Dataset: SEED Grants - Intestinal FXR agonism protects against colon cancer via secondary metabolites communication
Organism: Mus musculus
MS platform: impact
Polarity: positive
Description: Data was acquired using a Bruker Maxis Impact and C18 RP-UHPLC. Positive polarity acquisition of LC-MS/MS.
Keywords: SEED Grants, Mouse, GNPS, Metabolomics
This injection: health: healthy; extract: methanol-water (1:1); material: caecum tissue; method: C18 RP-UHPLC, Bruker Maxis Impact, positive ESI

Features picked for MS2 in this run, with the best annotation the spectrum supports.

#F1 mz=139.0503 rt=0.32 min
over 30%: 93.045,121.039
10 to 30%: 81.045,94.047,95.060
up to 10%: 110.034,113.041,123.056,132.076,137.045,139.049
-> Composition C6H7N2O2+; not identified further. Likely class: Azoles. Estimated probability 1.00.
Annotated peaks: 81.045 C4H5N2+ loss of C2H2O2; 93.045 C5H5N2+ loss of CH2O2; 95.060 C5H7N2+ loss of CO2; 121.039 C6H5N2O+ loss of H2O

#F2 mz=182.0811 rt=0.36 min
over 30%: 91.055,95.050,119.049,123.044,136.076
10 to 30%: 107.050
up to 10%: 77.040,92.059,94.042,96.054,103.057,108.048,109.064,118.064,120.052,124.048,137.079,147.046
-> Putatively Tyrosine (C9H11NO3, [M+H]+): NC(Cc1ccc(O)cc1)C(=O)O.
Annotated peaks: 91.055 C7H7+ benzyl/tropylium; 107.050 C7H7O+ hydroxybenzyl; 119.049 C8H7O+ loss of CH5NO2; 123.044 C7H7O2+ loss of C2H5NO; 136.076 C8H10NO+ tyrosine immonium

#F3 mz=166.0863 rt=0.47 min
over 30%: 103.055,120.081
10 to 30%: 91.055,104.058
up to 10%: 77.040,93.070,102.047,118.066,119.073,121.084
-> Composition C9H12NO2+; not identified further. Possibly formed in the source. Estimated probability 1.00.
Annotated peaks: 91.055 C7H7+ loss of C2H5NO2; 93.070 C7H9+ loss of C2H3NO2; 103.055 C8H7+ loss of CH5NO2; 120.081 C8H10N+ loss of CH2O2

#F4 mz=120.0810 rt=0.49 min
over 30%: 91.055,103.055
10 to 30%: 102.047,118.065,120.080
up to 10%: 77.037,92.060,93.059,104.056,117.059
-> Composition C8H10N+; not identified further. Estimated probability 1.00.
Annotated peaks: 91.055 C7H7+ loss of CH3N; 102.047 C8H6+•; 103.055 C8H7+ loss of NH3; 120.080 C8H10N+ precursor

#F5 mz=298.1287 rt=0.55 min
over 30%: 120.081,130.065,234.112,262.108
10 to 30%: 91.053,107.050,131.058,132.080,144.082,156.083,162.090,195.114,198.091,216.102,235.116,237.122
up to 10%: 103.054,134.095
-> C14H20NO6+; most likely C14H19NO6 as [M+H]+. No structure assigned. Estimated probability 0.98.
Candidates for C14H19NO6 [M+H]+, with the chance of each: 28% O=C(O)C(Cc1ccccc1)NCC1(O)OCC(O)C1O; 5% O=CC(NC(Cc1ccccc1)C(=O)O)C(O)C(O)CO (in silico); 3% O=C(O)C(Cc1ccccc1)N=CC(O)C(O)C(O)CO (in silico); 64% none of these
Annotated peaks: 91.053 C7H7+; 103.054 C8H7+ loss of C6H13NO6; 107.050 C7H7O+ loss of C7H13NO5; 120.081 C8H10N+ loss of C6H10O6; 130.065 C9H8N+ loss of C5H12O6; 132.080 C9H10N+ loss of C5H10O6; 162.090 C10H12NO+ loss of C4H8O5; 198.091 C13H12NO+ loss of CH8O5; 216.102 C13H14NO2+ loss of CH6O4; 234.112 C13H16NO3+ loss of CH2O2 + H2O; 262.108 C14H16NO4+ loss of 2 H2O

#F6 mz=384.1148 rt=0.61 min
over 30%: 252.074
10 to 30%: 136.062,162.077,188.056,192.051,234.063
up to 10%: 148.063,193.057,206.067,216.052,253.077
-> Neutral formula C14H17N5O8 ([M+H]+); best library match S-N6-succinyladenosine, SMILES O=C(O)CC(Nc1ncnc2c1ncn2C1OC(CO)C(O)C1O)C(=O)O.
Annotated peaks: 136.062 C5H6N5+ protonated adenine; 162.077 C7H8N5+; 206.067 C8H8N5O2+ loss of C6H10O6; 216.052 C9H6N5O2+ loss of C5H12O6; 234.063 C9H8N5O3+ loss of C5H10O5

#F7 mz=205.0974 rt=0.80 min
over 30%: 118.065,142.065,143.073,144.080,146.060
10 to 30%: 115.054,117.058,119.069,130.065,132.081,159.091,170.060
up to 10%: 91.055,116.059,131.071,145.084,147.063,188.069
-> Tryptophan, C11H12N2O2, [M+H]+, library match (level 2). SMILES NC(Cc1c[nH]c2ccccc12)C(=O)O.
Annotated peaks: 115.054 C9H7+ loss of C2H6N2O2; 117.058 C8H7N+•; 118.065 C8H8N+ from *c1c[nH]c2ccccc12; 130.065 C9H8N+ indolylmethyl (quinolinium); 132.081 C9H10N+ from *Cc1c[nH]c2ccccc12; 142.065 C10H8N+ loss of CH5NO2; 143.073 C10H9N+•; 144.080 C10H10N+ loss of CH3NO2; 146.060 C9H8NO+ loss of C2H5NO; 159.091 C10H11N2+ tryptophan immonium; 170.060 C11H8NO+ loss of H2O + NH3

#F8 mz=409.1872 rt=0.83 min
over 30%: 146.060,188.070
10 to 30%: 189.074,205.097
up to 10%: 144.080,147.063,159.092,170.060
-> Composition C22H25N4O4+; not identified further. Estimated probability 0.99.
Candidates for C11H12N2O2 [2M+H]+, with the chance of each: 30% Tryptophan, NC(Cc1c[nH]c2ccccc12)C(=O)O; 70% none of these
Annotated peaks: 144.080 C10H10N+; 146.060 C9H8NO+; 159.092 C10H11N2+; 188.070 C11H10NO2+; 205.097 C11H13N2O2+

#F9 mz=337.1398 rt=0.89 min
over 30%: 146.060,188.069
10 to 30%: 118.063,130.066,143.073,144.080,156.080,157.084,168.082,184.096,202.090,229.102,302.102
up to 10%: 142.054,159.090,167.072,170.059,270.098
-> C16H21N2O6+; most likely C16H20N2O6 as [M+H]+. No structure assigned. Estimated probability 0.94.
Candidates for C16H20N2O6 [M+H]+, with the chance of each: 11% NC(Cc1cn(C2OCC(O)C(O)C2O)c2ccccc12)C(=O)O; 9% NC(Cc1cn(C2OC(CO)C(O)C2O)c2ccccc12)C(=O)O (in silico); 8% O=C(O)C1Cc2c([nH]c3ccccc23)C(C(O)C(O)C(O)CO)N1; 7% NC(Cc1c(C2OCC(O)C(O)C2O)[nH]c2ccccc12)C(=O)O; 65% none of these
Annotated peaks: 143.073 C10H9N+•; 144.080 C10H10N+ loss of C6H11NO6; 146.060 C9H8NO+ loss of C7H13NO5; 156.080 C11H10N+ loss of C5H11NO6; 170.059 C11H8NO+ loss of C5H13NO5; 270.098 C12H16NO6+ loss of C4H5N; 302.102 C16H16NO5+ loss of H2O + NH3

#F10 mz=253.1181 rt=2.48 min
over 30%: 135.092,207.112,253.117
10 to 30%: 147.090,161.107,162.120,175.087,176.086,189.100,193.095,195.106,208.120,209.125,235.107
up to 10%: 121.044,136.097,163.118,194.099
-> Not annotated.

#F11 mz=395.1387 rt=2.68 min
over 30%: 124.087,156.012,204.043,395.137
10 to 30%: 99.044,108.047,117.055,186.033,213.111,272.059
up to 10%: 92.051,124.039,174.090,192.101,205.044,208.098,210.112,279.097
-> C17H23N4O5S+; most likely C17H22N4O5S as [M+H]+. No structure assigned. Estimated probability 0.94.
Candidates for C17H22N4O5S [M+H]+, with the chance of each: 17% Cc1cc(C)nc(NS(=O)(=O)c2ccc(NC3CC(O)C(CO)O3)cc2)n1 (in silico); 83% none of these
Annotated peaks: 99.044 C5H7O2+; 117.055 C5H9O3+; 124.039 C6H6NO2+; 124.087 C6H10N3+; 156.012 C6H6NO2S+; 186.033 C6H8N3O2S+; 204.043 C6H10N3O3S+ loss of C11H13NO2; 208.098 C11H14NO3+ loss of C6H9N3O2S; 210.112 C11H16NO3+ loss of C6H7N3O2S; 213.111 C11H17O4+ loss of C6H6N4OS; 272.059 C11H14NO5S+ loss of C6H9N3; 279.097 C13H15N2O5+ loss of C4H8N2S; 395.137 C17H23N4O5S+ precursor

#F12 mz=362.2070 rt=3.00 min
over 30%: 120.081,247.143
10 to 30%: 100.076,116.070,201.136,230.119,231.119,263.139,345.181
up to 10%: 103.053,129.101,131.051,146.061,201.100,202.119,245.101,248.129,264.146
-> C19H28N3O4+; most likely C19H27N3O4 as [M+H]+. No structure assigned. Likely class: Carboxylic acids and derivatives. Estimated probability 0.98.
Candidates for C19H27N3O4 [M+H]+, with the chance of each: 45% Phe-Val-Pro, CC(C)C(NC(=O)C(N)Cc1ccccc1)C(=O)N1CCCC1C(=O)O; 14% Val-Phe-Pro, CC(C)C(N)C(=O)NC(Cc1ccccc1)C(=O)N1CCCC1C(=O)O; 41% none of these
Annotated peaks: 100.076 C5H10NO+; 103.053 C8H7+; 116.070 C5H10NO2+; 120.081 C8H10N+; 146.061 C9H8NO+; 202.119 C8H16N3O3+ loss of C11H12O; 247.143 C14H19N2O2+ loss of C5H9NO2; 248.129 C14H18NO3+ loss of C5H10N2O; 263.139 C14H19N2O3+ loss of C5H9NO; 345.181 C19H25N2O4+ loss of NH3

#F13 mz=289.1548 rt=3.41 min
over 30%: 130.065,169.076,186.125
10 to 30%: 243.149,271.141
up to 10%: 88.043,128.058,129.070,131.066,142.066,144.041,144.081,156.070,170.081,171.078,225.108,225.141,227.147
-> C16H21N2O3+; most likely C16H20N2O3 as [M+H]+. No structure assigned. Estimated probability 0.94.
Annotated peaks: 130.065 C9H8N+ loss of C7H13NO3; 142.066 C10H8N+ loss of C6H13NO3; 144.081 C10H10N+ loss of C6H11NO3; 169.076 C11H9N2+ loss of C5H12O3; 243.149 C15H19N2O+ loss of CH2O2

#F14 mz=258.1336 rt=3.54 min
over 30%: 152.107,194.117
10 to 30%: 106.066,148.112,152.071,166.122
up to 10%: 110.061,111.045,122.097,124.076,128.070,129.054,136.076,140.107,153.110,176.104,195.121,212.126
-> Composition C12H20NO5+; not identified further. Estimated probability 0.98.
Annotated peaks: 106.066 C7H8N+ loss of C5H12O5; 110.061 C6H8NO+ loss of C6H12O4; 111.045 C6H7O2+ loss of C6H13NO3; 122.097 C8H12N+ loss of C4H8O5; 124.076 C7H10NO+ loss of C5H10O4; 128.070 C6H10NO2+ loss of C6H10O3; 129.054 C6H9O3+ loss of C6H11NO2; 136.076 C8H10NO+ loss of C4H10O4; 140.107 C8H14NO+ loss of C4H6O4; 148.112 C10H14N+ loss of C2H6O5; 152.071 C8H10NO2+ loss of C4H10O3; 152.107 C9H14NO+ loss of C3H6O4; 166.122 C10H16NO+ loss of C2H4O4; 194.117 C11H16NO2+ loss of CH2O2 + H2O

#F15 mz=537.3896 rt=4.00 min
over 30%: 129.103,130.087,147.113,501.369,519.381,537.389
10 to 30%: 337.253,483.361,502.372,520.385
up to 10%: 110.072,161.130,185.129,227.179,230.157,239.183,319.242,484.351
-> C30H53N2O6+; most likely C30H52N2O6 as [M+H]+. No structure assigned. Estimated probability 0.95.
Annotated peaks: 129.103 C6H13N2O+; 130.087 C6H12NO2+; 147.113 C6H15N2O2+; 185.129 C9H17N2O2+; 227.179 C17H23+; 484.351 C26H48N2O6+•; 501.369 C30H49N2O4+ loss of 2 H2O; 519.381 C30H51N2O5+ loss of H2O; 520.385 C30H52N2O5+•; 537.389 C30H53N2O6+ precursor

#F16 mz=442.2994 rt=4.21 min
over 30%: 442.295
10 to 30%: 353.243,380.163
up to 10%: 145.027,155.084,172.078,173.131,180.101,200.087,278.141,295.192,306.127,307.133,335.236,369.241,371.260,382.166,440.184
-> Unknown.

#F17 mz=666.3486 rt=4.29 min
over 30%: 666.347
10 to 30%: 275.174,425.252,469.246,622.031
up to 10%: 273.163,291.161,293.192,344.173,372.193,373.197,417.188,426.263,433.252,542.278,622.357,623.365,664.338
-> No confident match or formula.

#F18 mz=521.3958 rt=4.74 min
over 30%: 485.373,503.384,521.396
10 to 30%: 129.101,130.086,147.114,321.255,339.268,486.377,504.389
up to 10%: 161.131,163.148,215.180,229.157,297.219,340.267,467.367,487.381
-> [M+H]+ of Lys-DCA (C30H52N2O5); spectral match. CC(CCC(=O)NC(CCCCN)C(=O)O)C1CCC2C3CCC4CC(O)CCC4(C)C3CC(O)C12C Alternative with the same formula: Lys-CDCA (CC(CCC(=O)NC(CCCCN)C(=O)O)C1CCC2C3C(O)CC4CC(O)CCC4(C)C3CCC12C).
Annotated peaks: 129.101 C6H13N2O+; 130.086 C6H12NO2+; 147.114 C6H15N2O2+; 215.180 C16H23+; 485.373 C30H49N2O3+ loss of 2 H2O; 503.384 C30H51N2O4+ loss of H2O; 521.396 C30H53N2O5+ precursor

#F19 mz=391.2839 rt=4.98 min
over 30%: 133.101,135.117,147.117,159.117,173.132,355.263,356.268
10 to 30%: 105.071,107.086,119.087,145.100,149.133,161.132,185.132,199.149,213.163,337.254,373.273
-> Composition C24H39O4+; not identified further. Estimated probability 1.00.
Annotated peaks: 105.071 C8H9+; 107.086 C8H11+; 133.101 C10H13+; 135.117 C10H15+; 145.100 C11H13+; 147.117 C11H15+; 149.133 C11H17+; 159.117 C12H15+; 161.132 C12H17+; 173.132 C13H17+; 185.132 C14H17+; 199.149 C15H19+ loss of C9H20O4; 213.163 C16H21+ loss of C8H18O4; 337.254 C24H33O+ loss of 3 H2O; 355.263 C24H35O2+ loss of 2 H2O; 373.273 C24H37O3+ loss of H2O

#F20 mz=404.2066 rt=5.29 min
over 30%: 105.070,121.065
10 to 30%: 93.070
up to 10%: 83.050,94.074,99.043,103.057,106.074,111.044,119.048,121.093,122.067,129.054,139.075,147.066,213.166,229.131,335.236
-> C22H30NO6+; most likely C22H26O6 as [M+NH4]+. No structure assigned. Estimated probability 0.94.
Candidates for C22H26O6 [M+NH4]+, with the chance of each: 47% Cc1ccc(C2OC3COC(c4ccc(C)cc4)OC3C(C(O)CO)O2)cc1; 9% Cc1ccc(C2OCC(C(O)C(O)C3COC(c4ccc(C)cc4)O3)O2)cc1; 4% Cc1ccccc1C1OC2COC(c3ccccc3C)OC2C(C(O)CO)O1; 3% Cc1ccc(C2OCC(C3OC(c4ccc(C)cc4)OC3C(O)CO)O2)cc1; 37% none of these
Annotated peaks: 93.070 C7H9+; 105.070 C8H9+; 111.044 C6H7O2+; 121.065 C8H9O+
